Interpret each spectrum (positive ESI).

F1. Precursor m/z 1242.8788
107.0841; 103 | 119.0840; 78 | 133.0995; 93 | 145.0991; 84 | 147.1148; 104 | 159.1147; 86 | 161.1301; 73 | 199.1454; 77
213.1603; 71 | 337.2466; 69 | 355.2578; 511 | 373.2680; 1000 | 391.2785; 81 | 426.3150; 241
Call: Unknown. tR 6.1 min.

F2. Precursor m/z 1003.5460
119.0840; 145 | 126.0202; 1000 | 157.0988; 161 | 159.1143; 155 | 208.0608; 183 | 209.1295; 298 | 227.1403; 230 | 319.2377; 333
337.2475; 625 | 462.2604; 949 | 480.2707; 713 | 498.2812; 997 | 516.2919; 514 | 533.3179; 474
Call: Not annotated. tR 6.4 min.

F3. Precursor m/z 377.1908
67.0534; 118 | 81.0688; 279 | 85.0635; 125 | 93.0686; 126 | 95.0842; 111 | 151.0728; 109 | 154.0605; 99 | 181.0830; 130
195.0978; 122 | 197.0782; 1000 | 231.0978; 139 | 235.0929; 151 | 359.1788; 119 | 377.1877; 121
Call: Not annotated. tR 6.8 min.

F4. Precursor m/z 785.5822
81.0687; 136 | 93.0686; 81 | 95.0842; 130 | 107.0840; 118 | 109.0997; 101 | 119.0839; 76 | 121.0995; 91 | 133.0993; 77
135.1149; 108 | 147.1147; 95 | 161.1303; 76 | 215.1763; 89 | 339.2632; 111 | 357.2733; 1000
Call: Unknown. tR 6.9 min.

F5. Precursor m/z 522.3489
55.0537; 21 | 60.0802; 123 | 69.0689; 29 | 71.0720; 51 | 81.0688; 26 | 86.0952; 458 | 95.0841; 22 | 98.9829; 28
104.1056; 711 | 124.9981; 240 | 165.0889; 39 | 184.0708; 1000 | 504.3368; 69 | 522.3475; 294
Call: No annotation. tR 8.0 min.

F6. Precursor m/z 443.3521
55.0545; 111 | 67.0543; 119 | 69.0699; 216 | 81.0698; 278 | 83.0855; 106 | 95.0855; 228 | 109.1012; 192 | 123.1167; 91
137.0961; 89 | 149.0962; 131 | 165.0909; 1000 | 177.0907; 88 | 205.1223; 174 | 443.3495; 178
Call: Composition C29H47O3+; not identified further. Likely class: Prenol lipids. tR 8.8 min.
Structure candidates, most likely first: 17% 13'-carboxy-alpha-tocopherol, Cc1c(C)c2c(c(C)c1O)CCC(C)(CCCC(C)CCCC(C)CCCC(C)C(=O)O)O2 as [M+H-H2O]+; 6% CC(C)=CCCC(C)=CCCC(C)=CCCC(C)(O)CCc1c(C)c(O)c(C)c(C)c1O as [M+H]+; 4% CC(C=O)=CCCC(C)CCCC(C)CCCC1(C)CCc2c(C)c(O)c(C)c(C)c2O1 as [M+H]+ (in silico); 73% none of these

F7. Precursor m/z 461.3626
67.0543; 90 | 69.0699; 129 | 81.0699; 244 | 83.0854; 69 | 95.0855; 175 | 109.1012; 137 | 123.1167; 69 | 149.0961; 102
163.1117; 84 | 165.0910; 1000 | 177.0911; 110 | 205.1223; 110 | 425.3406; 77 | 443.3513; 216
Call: Main product ions: 443.3513 C29H47O3+, 165.0910 C10H13O2+, 109.1012 C8H13+, 95.0855 C7H11+, 81.0699 C6H9+, 69.0699 C5H9+. Composition C29H49O4+; not identified further. Likely class: Prenol lipids. tR 8.8 min.

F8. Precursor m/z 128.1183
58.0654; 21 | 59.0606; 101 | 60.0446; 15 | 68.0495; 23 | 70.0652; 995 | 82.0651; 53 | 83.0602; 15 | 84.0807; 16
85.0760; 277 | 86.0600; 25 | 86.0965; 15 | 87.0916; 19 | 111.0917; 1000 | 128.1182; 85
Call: Composition C6H14N3+; not identified further. tR 8.9 min.
Structure candidates for C6H13N3 [M+H]+, most likely first: 10% 2-(2-methyl-4,5-dihydroimidazol-1-yl)ethanamine, CC1=NCCN1CCN; 90% none of these

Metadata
Species: Mus musculus
Mass spectrometer: Q Exactive
Dataset: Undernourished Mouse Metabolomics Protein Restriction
